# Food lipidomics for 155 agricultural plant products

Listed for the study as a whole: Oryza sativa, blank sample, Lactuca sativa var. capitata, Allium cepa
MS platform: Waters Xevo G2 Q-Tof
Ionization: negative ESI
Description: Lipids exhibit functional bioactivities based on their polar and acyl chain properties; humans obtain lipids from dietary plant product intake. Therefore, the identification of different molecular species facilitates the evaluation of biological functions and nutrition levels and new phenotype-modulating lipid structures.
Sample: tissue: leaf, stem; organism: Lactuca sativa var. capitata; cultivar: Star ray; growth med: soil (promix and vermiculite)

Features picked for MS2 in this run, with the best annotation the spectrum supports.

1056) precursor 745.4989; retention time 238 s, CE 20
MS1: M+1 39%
abundant, > 30 %: m/z 255.235 [C16H31O2-] / 281.249 [C18H33O2-] / 509.290 [C24H46O9P-] / 745.492
less abundant, 5–30 %: m/z 152.986 / 152.997 [C3H6O5P-] / 227.043 / 253.217 [C16H29O2-] / 279.224 / 282.248 / 510.270 / 510.304
low abundance, ≤ 5 %: m/z 153.037 / 508.281
ID: Fragments are those of a phosphatidylglycerol (or its isomer BMP). Mass fits PG 16:1_18:1, C40H75O10P, as [M-H]-. Chain lengths come from the fragments; sn-positions and double-bond positions are open.

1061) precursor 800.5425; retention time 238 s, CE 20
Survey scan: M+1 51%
abundant, > 30 %: m/z 255.235 [C16H31O2-] / 277.217 [C18H29O2-] / 740.523 [C41H75NO8P- (C2H4O2 lost)]
less abundant, 5–30 %: m/z 256.239 / 278.218 / 480.310 [C23H47NO7P-] / 741.534 / 742.529 / 800.554
low abundance, ≤ 5 %: m/z 168.045 / 257.837 / 279.210 / 279.235 [C18H31O2-] / 742.567
ID: PC 16:0_18:3, C42H78NO8P, [M+HCOO]-; phosphatidylcholine by its class-specific fragments.

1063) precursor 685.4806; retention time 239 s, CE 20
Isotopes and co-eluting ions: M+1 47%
abundant, > 30 %: m/z 255.233 [C16H31O2-] / 279.233 [C18H31O2-]
less abundant, 5–30 %: m/z 256.237 / 280.234 / 685.478 [precursor]
low abundance, ≤ 5 %: m/z 110.985 / 167.011 / 255.317 / 423.257
ID: C38H70O8P-; most likely C38H71O8P as [M-H]-. No structure assigned. Class: Glycerophospholipids. Estimated probability 1.00.
Structure candidates for C38H71O8P [M-H]-, most likely first: CCCCCC=CCC=CCCCCCCCC(=O)OCC(COP(=O)(O)OC)OC(=O)CCCCCCCCCCCCCCC (in silico) (13%) | CCCCCCC=CCCCCCCCC(=O)OCC(COP(=O)(O)OC)OC(=O)CCCCCCCC=CCCCCCCCC (11%) | CCCCCCCC=CCCCCCCCC(=O)OCC(COP(=O)(O)OC)OC(=O)CCCCCCCC=CCCCCCCC (4%) | none of these (72%)

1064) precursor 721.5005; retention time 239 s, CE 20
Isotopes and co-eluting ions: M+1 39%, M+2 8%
abundant, > 30 %: m/z 255.232 [C16H31O2-] / 721.503 [precursor]
less abundant, 5–30 %: m/z 256.237
low abundance, ≤ 5 %: m/z 152.996 [C3H6O5P-] / 171.010 / 209.026 / 465.269 / 483.261
ID: Level 3: PG 16:0_16:0 | C38H75O10P | [M-H]-.

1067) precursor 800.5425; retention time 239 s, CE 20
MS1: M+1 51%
abundant, > 30 %: m/z 255.230 [C16H31O2-] / 277.217 [C18H29O2-] / 740.526 [C41H75NO8P- (C2H4O2 lost)] / 741.532
less abundant, 5–30 %: m/z 278.224 / 480.312 [C23H47NO7P-] / 742.528
low abundance, ≤ 5 %: m/z 168.048 / 253.216 / 256.237 / 279.219 / 480.279 / 740.604 / 741.132
ID: Head-group and chain ions give phosphatidylcholine: PC 16:0_18:3, C42H78NO8P, [M+HCOO]-.

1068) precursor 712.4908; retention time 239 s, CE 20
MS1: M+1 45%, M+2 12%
abundant, > 30 %: m/z 255.231 [C16H31O2-] / 277.216 [C18H29O2-] / 712.496 [precursor]
less abundant, 5–30 %: m/z 256.235 / 278.224
low abundance, ≤ 5 %: m/z 140.014 / 196.040 / 275.195 / 279.223 / 279.242 / 280.237 / 452.268 / 453.281 / 474.262
ID: Head-group and chain ions give phosphatidylethanolamine: PE 16:0_18:3, C39H72NO8P, [M-H]-.

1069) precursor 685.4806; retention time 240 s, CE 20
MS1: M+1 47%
abundant, > 30 %: m/z 255.234 [C16H31O2-] / 279.233 [C18H31O2-]
less abundant, 5–30 %: m/z 256.233 / 280.236 / 685.476 [precursor]
low abundance, ≤ 5 %: m/z 110.987 / 167.013 / 257.240 / 281.239 / 423.249
ID: C38H70O8P-; most likely C38H71O8P as [M-H]-. No structure assigned. Class: Glycerophospholipids. Estimated probability 1.00.
Structure candidates for C38H71O8P [M-H]-, most likely first: CCCCCC=CCC=CCCCCCCCC(=O)OCC(COP(=O)(O)OC)OC(=O)CCCCCCCCCCCCCCC (in silico) (13%) | CCCCCCC=CCCCCCCCC(=O)OCC(COP(=O)(O)OC)OC(=O)CCCCCCCC=CCCCCCCCC (11%) | CCCCCCCC=CCCCCCCCC(=O)OCC(COP(=O)(O)OC)OC(=O)CCCCCCCC=CCCCCCCC (4%) | none of these (72%)

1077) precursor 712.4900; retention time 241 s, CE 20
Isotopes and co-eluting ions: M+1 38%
abundant, > 30 %: m/z 255.232 [C16H31O2-] / 277.216 [C18H29O2-] / 712.492 [precursor]
less abundant, 5–30 %: m/z 170.176 / 256.238 / 278.219 / 279.230 / 281.240 / 282.261
low abundance, ≤ 5 %: m/z 140.014 / 205.196 / 257.255 / 452.273 / 456.251
ID: Level 3: PE 16:0_18:3 | C39H72NO8P | [M-H]-.

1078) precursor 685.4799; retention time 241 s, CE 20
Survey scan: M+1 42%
abundant, > 30 %: m/z 255.234 [C16H31O2-] / 279.233 [C18H31O2-]
less abundant, 5–30 %: m/z 256.239 / 280.237 / 685.483 [precursor]
low abundance, ≤ 5 %: m/z 110.984 / 167.014 / 257.227 / 281.241 / 423.253
ID: C38H70O8P-; most likely C38H71O8P as [M-H]-. No structure assigned. Class: Glycerophospholipids. Estimated probability 1.00.
Structure candidates for C38H71O8P [M-H]-, most likely first: CCCCCC=CCC=CCCCCCCCC(=O)OCC(COP(=O)(O)OC)OC(=O)CCCCCCCCCCCCCCC (in silico) (13%) | CCCCCCC=CCCCCCCCC(=O)OCC(COP(=O)(O)OC)OC(=O)CCCCCCCC=CCCCCCCCC (11%) | CCCCCCCC=CCCCCCCCC(=O)OCC(COP(=O)(O)OC)OC(=O)CCCCCCCC=CCCCCCCC (4%) | none of these (72%)

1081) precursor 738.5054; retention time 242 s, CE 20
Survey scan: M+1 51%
abundant, > 30 %: m/z 279.233 [C18H31O2-]
less abundant, 5–30 %: m/z 277.215 [C18H29O2-] / 280.234 / 738.506 [precursor]
low abundance, ≤ 5 %: m/z 140.011 / 196.034 / 255.233 / 278.222 / 279.339 / 281.246 / 458.275 / 476.280
ID: [M-H]- of PE 18:2_18:2, C41H74NO8P (rule-based lipid annotation).

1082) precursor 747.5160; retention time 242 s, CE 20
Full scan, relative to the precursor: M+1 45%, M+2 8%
abundant, > 30 %: m/z 255.233 [C16H31O2-] / 281.248 [C18H33O2-] / 747.522 [precursor]
less abundant, 5–30 %: m/z 152.995 [C3H6O5P-] / 256.236
low abundance, ≤ 5 %: m/z 209.018 / 227.029 / 282.251 / 367.351 / 417.240 [C21H38O6P-] / 491.288 / 509.281 / 510.286
ID: PG 16:0_18:1, C40H77O10P, [M-H]-; phosphatidylglycerol (or its isomer BMP) by its class-specific fragments.

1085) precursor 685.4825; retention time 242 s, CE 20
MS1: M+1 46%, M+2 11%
abundant, > 30 %: m/z 255.233 [C16H31O2-] / 279.233 [C18H31O2-]
less abundant, 5–30 %: m/z 256.235 / 280.236 / 685.477 [precursor]
low abundance, ≤ 5 %: m/z 110.984 / 167.009 / 281.246 / 423.248
ID: C38H70O8P-; most likely C38H71O8P as [M-H]-. No structure assigned. Class: Glycerophospholipids. Estimated probability 1.00.
Structure candidates for C38H71O8P [M-H]-, most likely first: CCCCCC=CCC=CCCCCCCCC(=O)OCC(COP(=O)(O)OC)OC(=O)CCCCCCCCCCCCCCC (in silico) (13%) | CCCCCCC=CCCCCCCCC(=O)OCC(COP(=O)(O)OC)OC(=O)CCCCCCCC=CCCCCCCCC (11%) | CCCCCCCC=CCCCCCCCC(=O)OCC(COP(=O)(O)OC)OC(=O)CCCCCCCC=CCCCCCCC (4%) | none of these (72%)

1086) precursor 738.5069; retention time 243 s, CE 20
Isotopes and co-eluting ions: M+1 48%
abundant, > 30 %: m/z 279.232 [C18H31O2-]
less abundant, 5–30 %: m/z 277.221 / 280.236 / 738.508 [precursor]
low abundance, ≤ 5 %: m/z 140.011 / 196.038 / 255.240 / 278.221 / 281.222 / 281.245 / 476.279
ID: Lipid: PE 18:2_18:2 (C41H74NO8P, [M-H]-). Chain lengths come from the fragments; sn-positions and double-bond positions are open.

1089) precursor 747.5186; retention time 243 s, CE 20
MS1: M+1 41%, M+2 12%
abundant, > 30 %: m/z 255.233 [C16H31O2-] / 281.250 [C18H33O2-] / 747.520 [precursor]
less abundant, 5–30 %: m/z 256.238 / 282.252
low abundance, ≤ 5 %: m/z 152.995 / 171.007 / 365.705 / 417.253 / 483.296 / 491.273 / 491.376 / 492.287 / 509.288
ID: Fragments are those of a phosphatidylglycerol (or its isomer BMP). Mass fits PG 16:0_18:1, C40H77O10P, as [M-H]-. Double-bond positions are not determined.

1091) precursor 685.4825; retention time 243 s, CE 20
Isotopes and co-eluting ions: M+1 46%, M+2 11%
abundant, > 30 %: m/z 255.232 [C16H31O2-] / 279.233 [C18H31O2-]
less abundant, 5–30 %: m/z 256.235 / 280.239 / 685.481 [precursor]
low abundance, ≤ 5 %: m/z 110.984 / 167.010 / 253.215 / 279.967 / 281.244 / 423.253 / 423.272
ID: C38H70O8P-; most likely C38H71O8P as [M-H]-. No structure assigned. Class: Glycerophospholipids. Estimated probability 1.00.
Structure candidates for C38H71O8P [M-H]-, most likely first: CCCCCC=CCC=CCCCCCCCC(=O)OCC(COP(=O)(O)OC)OC(=O)CCCCCCCCCCCCCCC (in silico) (13%) | CCCCCCC=CCCCCCCCC(=O)OCC(COP(=O)(O)OC)OC(=O)CCCCCCCC=CCCCCCCCC (11%) | CCCCCCCC=CCCCCCCCC(=O)OCC(COP(=O)(O)OC)OC(=O)CCCCCCCC=CCCCCCCC (4%) | none of these (72%)

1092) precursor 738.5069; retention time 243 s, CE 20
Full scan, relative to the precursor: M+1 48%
abundant, > 30 %: m/z 279.232 [C18H31O2-] / 280.235 / 738.512 [precursor]
less abundant, 5–30 %: m/z 255.232 [C16H31O2-] / 277.215 [C18H29O2-]
low abundance, ≤ 5 %: m/z 140.000 / 140.009 / 196.040 / 261.207 / 278.209 / 281.248 / 341.131 / 458.271 / 476.286
ID: Fragments are those of a phosphatidylethanolamine. Mass fits PE 18:2_18:2, C41H74NO8P, as [M-H]-. Chain lengths come from the fragments; sn-positions and double-bond positions are open.

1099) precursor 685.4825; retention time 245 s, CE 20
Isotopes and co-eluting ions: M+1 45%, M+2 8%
abundant, > 30 %: m/z 255.235 [C16H31O2-] / 279.233 [C18H31O2-]
less abundant, 5–30 %: m/z 256.238 / 280.237 / 423.256 / 685.475 [precursor]
low abundance, ≤ 5 %: m/z 110.985 / 167.016 / 253.208 / 256.264
ID: C38H70O8P-; most likely C38H71O8P as [M-H]-. No structure assigned. Class: Glycerophospholipids. Estimated probability 1.00.
Structure candidates for C38H71O8P [M-H]-, most likely first: CCCCCC=CCC=CCCCCCCCC(=O)OCC(COP(=O)(O)OC)OC(=O)CCCCCCCCCCCCCCC (in silico) (13%) | CCCCCCC=CCCCCCCCC(=O)OCC(COP(=O)(O)OC)OC(=O)CCCCCCCC=CCCCCCCCC (11%) | CCCCCCCC=CCCCCCCCC(=O)OCC(COP(=O)(O)OC)OC(=O)CCCCCCCC=CCCCCCCC (4%) | none of these (72%)

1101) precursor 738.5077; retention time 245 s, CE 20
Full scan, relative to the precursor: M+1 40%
abundant, > 30 %: m/z 279.233 [C18H31O2-]
less abundant, 5–30 %: m/z 277.218 [C18H29O2-] / 278.222 / 280.235 / 738.505 [precursor]
low abundance, ≤ 5 %: m/z 140.010 / 255.234 / 256.235 / 277.193 / 281.128 / 281.252 / 321.380 / 402.243 / 476.281
ID: C41H73NO8P-; most likely C41H74NO8P as [M-H]-. No structure assigned. Class: Glycerophospholipids. Estimated probability 0.98.

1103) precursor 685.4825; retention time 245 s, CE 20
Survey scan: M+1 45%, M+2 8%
abundant, > 30 %: m/z 255.233 [C16H31O2-] / 279.233 [C18H31O2-]
less abundant, 5–30 %: m/z 256.239 / 280.236 / 685.487 [precursor]
low abundance, ≤ 5 %: m/z 110.984 / 119.927 / 253.210 / 277.218 / 280.296 / 281.232 / 281.260 / 423.247 / 449.266
ID: C38H70O8P-; most likely C38H71O8P as [M-H]-. No structure assigned. Class: Glycerophospholipids. Estimated probability 0.99.
Structure candidates for C38H71O8P [M-H]-, most likely first: CCCCCC=CCC=CCCCCCCCC(=O)OCC(COP(=O)(O)OC)OC(=O)CCCCCCCCCCCCCCC (in silico) (13%) | CCCCCCC=CCCCCCCCC(=O)OCC(COP(=O)(O)OC)OC(=O)CCCCCCCC=CCCCCCCCC (11%) | CCCCCCCC=CCCCCCCCC(=O)OCC(COP(=O)(O)OC)OC(=O)CCCCCCCC=CCCCCCCC (4%) | none of these (72%)

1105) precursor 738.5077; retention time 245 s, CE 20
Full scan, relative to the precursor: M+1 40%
abundant, > 30 %: m/z 279.233 [C18H31O2-] / 738.519
less abundant, 5–30 %: m/z 255.232 [C16H31O2-] / 277.216 [C18H29O2-] / 278.222 / 280.238 / 458.264 [C23H41NO6P-] / 533.692
low abundance, ≤ 5 %: m/z 196.038 / 281.250 / 303.329 / 477.301 / 480.324 / 567.916
ID: phosphatidylethanolamine; PE 18:2_18:2; C41H74NO8P; [M-H]-. Chain lengths come from the fragments; sn-positions and double-bond positions are open.

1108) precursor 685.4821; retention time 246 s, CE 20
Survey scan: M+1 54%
abundant, > 30 %: m/z 255.234 [C16H31O2-] / 279.234 [C18H31O2-]
less abundant, 5–30 %: m/z 256.222 / 256.240 / 280.241
low abundance, ≤ 5 %: m/z 110.987 / 234.227 / 248.833 / 253.209 / 253.233 / 279.198 / 281.247 / 423.210 / 423.253
ID: C38H70O8P-; most likely C38H71O8P as [M-H]-. No structure assigned. Class: Glycerophospholipids. Estimated probability 0.99.
Structure candidates for C38H71O8P [M-H]-, most likely first: CCCCCC=CCC=CCCCCCCCC(=O)OCC(COP(=O)(O)OC)OC(=O)CCCCCCCCCCCCCCC (in silico) (13%) | CCCCCCC=CCCCCCCCC(=O)OCC(COP(=O)(O)OC)OC(=O)CCCCCCCC=CCCCCCCCC (11%) | CCCCCCCC=CCCCCCCCC(=O)OCC(COP(=O)(O)OC)OC(=O)CCCCCCCC=CCCCCCCC (4%) | none of these (72%)

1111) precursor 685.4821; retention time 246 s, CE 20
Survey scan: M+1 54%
abundant, > 30 %: m/z 255.230 [C16H31O2-] / 279.232 [C18H31O2-]
less abundant, 5–30 %: m/z 253.223 / 256.236 / 280.234 / 280.248 / 281.249 [C18H33O2-] / 423.254 [C20H40O7P-] / 685.484 [precursor]
low abundance, ≤ 5 %: m/z 167.011 / 257.229 / 275.153 / 277.218 / 405.239
ID: C38H70O8P-; most likely C38H71O8P as [M-H]-. No structure assigned. Class: Glycerophospholipids. Estimated probability 0.98.
Structure candidates for C38H71O8P [M-H]-, most likely first: CCCCCC=CCC=CCCCCCCCC(=O)OCC(COP(=O)(O)OC)OC(=O)CCCCCCCCCCCCCCC (in silico) (13%) | CCCCCCC=CCCCCCCCC(=O)OCC(COP(=O)(O)OC)OC(=O)CCCCCCCC=CCCCCCCCC (11%) | CCCCCCCC=CCCCCCCCC(=O)OCC(COP(=O)(O)OC)OC(=O)CCCCCCCC=CCCCCCCC (4%) | none of these (72%)

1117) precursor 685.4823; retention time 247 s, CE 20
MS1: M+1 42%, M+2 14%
abundant, > 30 %: m/z 255.235 [C16H31O2-] / 279.234 [C18H31O2-]
less abundant, 5–30 %: m/z 110.985 [CH4O4P-] / 256.218 / 280.236 / 423.256 [C20H40O7P-] / 449.281 / 685.491
low abundance, ≤ 5 %: m/z 184.007 / 253.211 / 256.240 / 261.222 / 278.214 / 281.245
ID: C38H70O8P-; most likely C38H71O8P as [M-H]-. No structure assigned. Class: Glycerophospholipids. Estimated probability 0.98.
Structure candidates for C38H71O8P [M-H]-, most likely first: CCCCCC=CCC=CCCCCCCCC(=O)OCC(COP(=O)(O)OC)OC(=O)CCCCCCCCCCCCCCC (in silico) (13%) | CCCCCCC=CCCCCCCCC(=O)OCC(COP(=O)(O)OC)OC(=O)CCCCCCCC=CCCCCCCCC (11%) | CCCCCCCC=CCCCCCCCC(=O)OCC(COP(=O)(O)OC)OC(=O)CCCCCCCC=CCCCCCCC (4%) | none of these (72%)

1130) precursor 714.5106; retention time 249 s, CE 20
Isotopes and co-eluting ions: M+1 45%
abundant, > 30 %: m/z 255.233 [C16H31O2-] / 279.233 [C18H31O2-]
less abundant, 5–30 %: m/z 256.239 / 280.238 / 714.511 [precursor]
low abundance, ≤ 5 %: m/z 140.012 / 178.027 / 281.238 / 452.284 / 458.255
ID: PE 16:0_18:2, C39H74NO8P, [M-H]-; phosphatidylethanolamine by its class-specific fragments. Double-bond positions are not determined.

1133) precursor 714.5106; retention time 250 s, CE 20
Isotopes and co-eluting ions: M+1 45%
abundant, > 30 %: m/z 255.234 [C16H31O2-] / 279.233 [C18H31O2-]
less abundant, 5–30 %: m/z 256.234 / 280.236 / 452.274 [C21H43NO7P-] / 714.514 [precursor]
low abundance, ≤ 5 %: m/z 140.012 [C2H7NO4P-] / 196.042 / 257.239 / 281.244 / 453.281
ID: PE 16:0_18:2, C39H74NO8P, [M-H]-; phosphatidylethanolamine by its class-specific fragments.

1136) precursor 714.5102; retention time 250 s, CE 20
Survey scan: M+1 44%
abundant, > 30 %: m/z 255.233 [C16H31O2-] / 279.234 [C18H31O2-]
less abundant, 5–30 %: m/z 280.237 / 714.509 [precursor]
low abundance, ≤ 5 %: m/z 140.007 / 140.015 / 196.039 / 256.236 / 281.235 / 452.283
ID: Head-group and chain ions give phosphatidylethanolamine: PE 16:0_18:2, C39H74NO8P, [M-H]-.

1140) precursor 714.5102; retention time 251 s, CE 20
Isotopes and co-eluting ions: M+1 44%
abundant, > 30 %: m/z 255.233 [C16H31O2-] / 279.233 [C18H31O2-]
less abundant, 5–30 %: m/z 256.235 / 280.236 / 714.508 [precursor]
low abundance, ≤ 5 %: m/z 140.013 / 196.037 / 281.239 / 452.283 / 458.264
ID: phosphatidylethanolamine; PE 16:0_18:2; C39H74NO8P; [M-H]-. Double-bond positions are not determined.

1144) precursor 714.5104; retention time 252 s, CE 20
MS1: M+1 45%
abundant, > 30 %: m/z 255.233 [C16H31O2-] / 279.234 [C18H31O2-]
less abundant, 5–30 %: m/z 256.237 / 280.236 / 714.514 [precursor]
low abundance, ≤ 5 %: m/z 140.011 / 196.040 / 281.248 / 452.281
ID: Fragments are those of a phosphatidylethanolamine. Mass fits PE 16:0_18:2, C39H74NO8P, as [M-H]-.

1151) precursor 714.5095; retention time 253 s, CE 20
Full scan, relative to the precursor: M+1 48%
abundant, > 30 %: m/z 255.233 [C16H31O2-] / 279.233 [C18H31O2-]
less abundant, 5–30 %: m/z 280.236 / 714.510 [precursor]
low abundance, ≤ 5 %: m/z 140.012 / 196.039 / 256.227 / 256.247 / 279.321 / 281.240 / 434.268 / 452.284 / 453.288
ID: [M-H]- of PE 16:0_18:2, C39H74NO8P (rule-based lipid annotation).

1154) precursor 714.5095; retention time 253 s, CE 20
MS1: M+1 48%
abundant, > 30 %: m/z 255.234 [C16H31O2-] / 279.233 [C18H31O2-]
less abundant, 5–30 %: m/z 256.237 / 280.238 / 714.515 [precursor]
low abundance, ≤ 5 %: m/z 140.012 / 196.041 / 257.236 / 452.277
ID: Lipid: PE 16:0_18:2 (C39H74NO8P, [M-H]-).

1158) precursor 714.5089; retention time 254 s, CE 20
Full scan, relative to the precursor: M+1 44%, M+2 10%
abundant, > 30 %: m/z 255.233 [C16H31O2-] / 279.233 [C18H31O2-]
less abundant, 5–30 %: m/z 256.237 / 280.237 / 714.507 [precursor]
low abundance, ≤ 5 %: m/z 140.009 / 196.037 / 279.326 / 281.242 / 434.266 / 452.284
ID: Level 3: PE 16:0_18:2 | C39H74NO8P | [M-H]-.

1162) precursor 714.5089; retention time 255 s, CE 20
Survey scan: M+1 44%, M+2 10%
abundant, > 30 %: m/z 255.231 [C16H31O2-] / 279.234 [C18H31O2-]
less abundant, 5–30 %: m/z 256.239 / 280.238 / 452.271 / 714.516 [precursor]
low abundance, ≤ 5 %: m/z 140.013 / 196.037 / 281.237 / 453.292
ID: Head-group and chain ions give phosphatidylethanolamine: PE 16:0_18:2, C39H74NO8P, [M-H]-.

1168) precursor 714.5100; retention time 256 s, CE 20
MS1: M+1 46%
abundant, > 30 %: m/z 255.236 / 279.233 [C18H31O2-]
less abundant, 5–30 %: m/z 280.235 / 714.517
low abundance, ≤ 5 %: m/z 140.019 / 196.042 / 256.239 / 279.337 / 281.243 / 452.276 / 452.312
ID: C39H73NO8P-; most likely C39H74NO8P as [M-H]-. No structure assigned. Class: Glycerophospholipids. Estimated probability 1.00.
